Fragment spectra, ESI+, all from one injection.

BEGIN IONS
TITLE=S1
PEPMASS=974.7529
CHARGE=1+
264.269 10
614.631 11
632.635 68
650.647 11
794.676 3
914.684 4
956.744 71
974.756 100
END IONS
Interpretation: Likely formula C54H103NO13 ([M+H]+, ion C54H104NO13+). Likely class: Sphingolipids. RT = 8.2 min.
Annotated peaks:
974.756 C54H104NO13+ precursor
956.744 C54H102NO12+ (H2O lost)
650.647 C42H84NO3+
632.635 C42H82NO2+
264.269 C18H34N+

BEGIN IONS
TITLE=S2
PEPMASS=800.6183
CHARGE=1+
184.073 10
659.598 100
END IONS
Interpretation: The ion is C45H87NO8P+. Likely class: Glycerophospholipids. RT = 8.0 min.
Annotated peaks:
659.598 C43H79O4+ (C2H8NO4P lost)
184.073 C5H15NO4P+

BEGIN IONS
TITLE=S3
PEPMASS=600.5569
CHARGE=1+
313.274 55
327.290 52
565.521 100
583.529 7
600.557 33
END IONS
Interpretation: Head-group and chain ions give diacylglycerol: DG 16:0_17:0, C36H70O5, [M+NH4]+. Branching and the place of the chain on the backbone are not determined. RT = 8.0 min.
Annotated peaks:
600.557 C36H74NO5+ precursor
583.529 C36H71O5+ (NH3 lost)
565.521 C36H69O4+ (H2O + NH3 lost)
327.290 C20H39O3+
313.274 C19H37O3+

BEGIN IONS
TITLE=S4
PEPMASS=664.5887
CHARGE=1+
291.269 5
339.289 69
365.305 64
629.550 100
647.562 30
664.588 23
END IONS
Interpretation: Level 3: DG 18:1_20:2 | C41H74O5 | [M+NH4]+. Double-bond positions are not determined. RT = 8.2 min.
Annotated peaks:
664.588 C41H78NO5+ precursor
647.562 C41H75O5+ (NH3 lost)
629.550 C41H73O4+ (H2O + NH3 lost)
365.305 C23H41O3+
339.289 C21H39O3+
291.269 C20H35O+

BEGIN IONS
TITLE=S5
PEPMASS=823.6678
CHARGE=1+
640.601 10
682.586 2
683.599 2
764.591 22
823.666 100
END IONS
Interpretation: Likely formula C46H93N2O6P ([M+Na]+, ion C46H93N2NaO6P+). Likely class: Sphingolipids. RT = 8.0 min.
Annotated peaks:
823.666 C46H93N2NaO6P+ precursor
764.591 C43H84NNaO6P+ (C3H9N lost)

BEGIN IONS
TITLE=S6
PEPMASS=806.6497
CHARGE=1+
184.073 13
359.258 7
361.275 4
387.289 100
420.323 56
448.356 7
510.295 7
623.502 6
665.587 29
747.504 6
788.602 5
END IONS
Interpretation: Lipid HexCer 40:1;O2 (C46H89NO8, [M+Na]+); chains and positions are not fixed. Another ion of the same compound would help confirm this. RT = 8.0 min.
Annotated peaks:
361.275 C23H37O3+
359.258 C23H35O3+

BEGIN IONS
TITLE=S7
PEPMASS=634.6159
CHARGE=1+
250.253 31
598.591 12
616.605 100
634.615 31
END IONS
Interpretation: Likely formula C41H79NO3 ([M+H]+, ion C41H80NO3+). RT = 8.3 min.
Annotated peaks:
634.615 C41H80NO3+ precursor
616.605 C41H78NO2+ (H2O lost)
598.591 C41H76NO+ (2 H2O lost)
250.253 C17H32N+

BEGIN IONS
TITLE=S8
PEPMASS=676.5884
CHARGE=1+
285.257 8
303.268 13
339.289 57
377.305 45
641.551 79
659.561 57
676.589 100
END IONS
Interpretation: Fragments are those of a diacylglycerol. Mass fits DG 18:1_21:3, C42H74O5, as [M+NH4]+. Chain lengths come from the fragments; sn-positions and double-bond positions are open. RT = 8.1 min.
Annotated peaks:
676.589 C42H78NO5+ precursor
659.561 C42H75O5+ (NH3 lost)
641.551 C42H73O4+ (H2O + NH3 lost)
377.305 C24H41O3+
339.289 C21H39O3+
303.268 C21H35O+
285.257 C21H33+

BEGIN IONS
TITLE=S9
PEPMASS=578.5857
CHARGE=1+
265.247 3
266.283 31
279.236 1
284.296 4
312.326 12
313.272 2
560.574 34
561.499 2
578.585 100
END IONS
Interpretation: The ion is C38H76NO2+. RT = 8.1 min.
Annotated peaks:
578.585 C38H76NO2+ precursor
560.574 C38H74NO+ (H2O lost)
312.326 C20H42NO+
284.296 C18H38NO+
266.283 C18H36N+

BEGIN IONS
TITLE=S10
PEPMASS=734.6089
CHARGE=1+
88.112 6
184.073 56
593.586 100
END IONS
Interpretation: The ion is C41H85NO7P+. Likely class: Glycerophospholipids. RT = 8.2 min.
Annotated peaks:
593.586 C39H77O3+ (C2H8NO4P lost)
184.073 C5H15NO4P+
88.112 C5H14N+

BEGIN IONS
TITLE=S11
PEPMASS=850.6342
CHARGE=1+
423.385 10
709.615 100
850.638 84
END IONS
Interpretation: Fragments are those of a phosphatidylethanolamine. Mass fits PE 44:5, C49H88NO8P, as [M+H]+. RT = 8.1 min.
Annotated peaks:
850.638 C49H89NO8P+ precursor
709.615 C47H81O4+ (C2H8NO4P lost)
423.385 C27H51O3+

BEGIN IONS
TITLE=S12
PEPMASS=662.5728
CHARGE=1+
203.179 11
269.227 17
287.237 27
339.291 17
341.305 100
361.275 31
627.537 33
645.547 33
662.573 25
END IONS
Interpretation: [M+NH4]+ of DG 18:0_20:4, C41H72O5 (rule-based lipid annotation). Double-bond positions are not determined. RT = 8.1 min.
Annotated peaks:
662.573 C41H76NO5+ precursor
645.547 C41H73O5+ (NH3 lost)
627.537 C41H71O4+ (H2O + NH3 lost)
361.275 C23H37O3+
341.305 C21H41O3+
339.291 C21H39O3+
287.237 C20H31O+
269.227 C20H29+
203.179 C15H23+

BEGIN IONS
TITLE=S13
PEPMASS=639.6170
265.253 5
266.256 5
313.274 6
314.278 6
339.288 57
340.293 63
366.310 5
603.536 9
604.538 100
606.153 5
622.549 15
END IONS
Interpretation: Unknown. RT = 8.1 min

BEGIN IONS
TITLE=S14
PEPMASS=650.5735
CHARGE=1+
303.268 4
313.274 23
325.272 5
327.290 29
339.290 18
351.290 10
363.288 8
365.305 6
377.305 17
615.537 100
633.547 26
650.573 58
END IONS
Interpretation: Level 3: DG 37:3 | C40H72O5 | [M+NH4]+. RT = 8.0 min.
Annotated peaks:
650.573 C40H76NO5+ precursor
633.547 C40H73O5+ (NH3 lost)
615.537 C40H71O4+ (H2O + NH3 lost)
377.305 C24H41O3+
365.305 C23H41O3+
363.288 C23H39O3+
351.290 C22H39O3+
339.290 C21H39O3+
327.290 C20H39O3+
325.272 C20H37O3+
313.274 C19H37O3+
303.268 C21H35O+

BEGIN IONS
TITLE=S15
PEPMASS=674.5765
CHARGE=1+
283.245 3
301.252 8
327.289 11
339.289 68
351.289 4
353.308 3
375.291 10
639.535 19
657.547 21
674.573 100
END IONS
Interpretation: Likely formula C42H72O5 ([M+NH4]+, ion C42H76NO5+). Likely class: Glycerolipids. RT = 8.0 min.
Annotated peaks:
674.573 C42H76NO5+ precursor
657.547 C42H73O5+ (NH3 lost)
639.535 C42H71O4+ (H2O + NH3 lost)
375.291 C24H39O3+
351.289 C22H39O3+
339.289 C21H39O3+
327.289 C20H39O3+
301.252 C21H33O+

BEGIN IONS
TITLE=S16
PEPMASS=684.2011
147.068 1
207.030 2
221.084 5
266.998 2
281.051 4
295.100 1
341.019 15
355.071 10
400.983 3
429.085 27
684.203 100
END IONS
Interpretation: Unknown. RT = 8.1 min

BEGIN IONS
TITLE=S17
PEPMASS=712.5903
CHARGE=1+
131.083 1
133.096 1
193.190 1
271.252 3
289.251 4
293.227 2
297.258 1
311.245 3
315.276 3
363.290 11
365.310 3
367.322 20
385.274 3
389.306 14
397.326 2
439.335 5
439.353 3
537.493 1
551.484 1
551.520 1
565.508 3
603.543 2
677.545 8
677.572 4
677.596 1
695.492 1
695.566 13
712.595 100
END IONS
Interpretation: The ion is best explained as C45H78NO5+. RT = 8.1 min.
Annotated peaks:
712.595 C45H78NO5+ precursor
677.572 C45H75NO3+•
551.520 C39H67O+ (C6H11NO4 lost)
551.484 C38H63O2+ (C7H15NO3 lost)
389.306 C25H41O3+
385.274 C25H37O3+
367.322 C23H43O3+
365.310 C26H39N+•
363.290 C23H39O3+
297.258 C22H33+
293.227 C22H29+
289.251 C20H33O+

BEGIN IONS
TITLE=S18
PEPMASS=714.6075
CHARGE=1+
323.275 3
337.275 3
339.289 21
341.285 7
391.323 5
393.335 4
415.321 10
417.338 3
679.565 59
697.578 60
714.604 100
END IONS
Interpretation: diacylglycerol; DG 18:1_24:5; C45H76O5; [M+NH4]+. RT = 8.2 min.
Annotated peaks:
714.604 C45H80NO5+ precursor
697.578 C45H77O5+ (NH3 lost)
679.565 C45H75O4+ (H2O + NH3 lost)
417.338 C27H45O3+
415.321 C27H43O3+
393.335 C25H45O3+
341.285 C24H37O+
339.289 C21H39O3+
337.275 C21H37O3+
323.275 C24H35+

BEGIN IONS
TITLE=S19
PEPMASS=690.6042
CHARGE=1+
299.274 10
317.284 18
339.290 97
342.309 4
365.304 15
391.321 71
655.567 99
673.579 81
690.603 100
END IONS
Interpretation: [M+NH4]+ of DG 18:1_22:3, C43H76O5 (rule-based lipid annotation). RT = 8.3 min.
Annotated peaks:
690.603 C43H80NO5+ precursor
673.579 C43H77O5+ (NH3 lost)
655.567 C43H75O4+ (H2O + NH3 lost)
391.321 C25H43O3+
365.304 C23H41O3+
339.290 C21H39O3+
317.284 C22H37O+
299.274 C22H35+

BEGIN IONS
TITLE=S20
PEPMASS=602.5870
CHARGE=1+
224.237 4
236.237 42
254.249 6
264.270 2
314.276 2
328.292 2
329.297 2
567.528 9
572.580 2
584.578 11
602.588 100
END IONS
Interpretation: The ion is C40H76NO2+. Likely class: Sphingolipids. RT = 8.0 min.
Annotated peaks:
602.588 C40H76NO2+ precursor
584.578 C40H74NO+ (H2O lost)
264.270 C18H34N+
254.249 C16H32NO+
236.237 C16H30N+
224.237 C15H30N+

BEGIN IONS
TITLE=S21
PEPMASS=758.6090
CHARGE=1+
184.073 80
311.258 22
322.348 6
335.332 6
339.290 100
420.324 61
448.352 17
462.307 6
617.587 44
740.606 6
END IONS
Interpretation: The ion is C43H85NO7P+. Likely class: Glycerophospholipids. RT = 8.2 min.
Annotated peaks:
617.587 C41H77O3+ (C2H8NO4P lost)
448.352 C28H48O4+•
420.324 C22H47NO4P+
339.290 C21H39O3+
335.332 C23H43O+
322.348 C22H44N+
311.258 C19H35O3+
184.073 C5H15NO4P+

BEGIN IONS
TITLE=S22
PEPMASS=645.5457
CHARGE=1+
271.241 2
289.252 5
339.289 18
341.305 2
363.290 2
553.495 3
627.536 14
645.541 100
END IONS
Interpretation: Likely formula C41H72O5 ([M+H]+, ion C41H73O5+). Likely class: Glycerolipids. RT = 8.0 min.
Annotated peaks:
645.541 C41H73O5+ precursor
627.536 C41H71O4+ (H2O lost)
553.495 C38H65O2+ (C3H8O3 lost)
363.290 C23H39O3+
341.305 C21H41O3+
339.289 C21H39O3+
289.252 C20H33O+
271.241 C20H31+

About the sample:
Organism or sample type: Homo sapiens
Method: positive mode QTOF
Treatment: BSA-oleic acid
Dose: 200 uM
Medium: delipidated serum DMEM
Strain: HuH-7_Lok
Material: cells
Genotype: empty vector
Time: 24 hours
Title: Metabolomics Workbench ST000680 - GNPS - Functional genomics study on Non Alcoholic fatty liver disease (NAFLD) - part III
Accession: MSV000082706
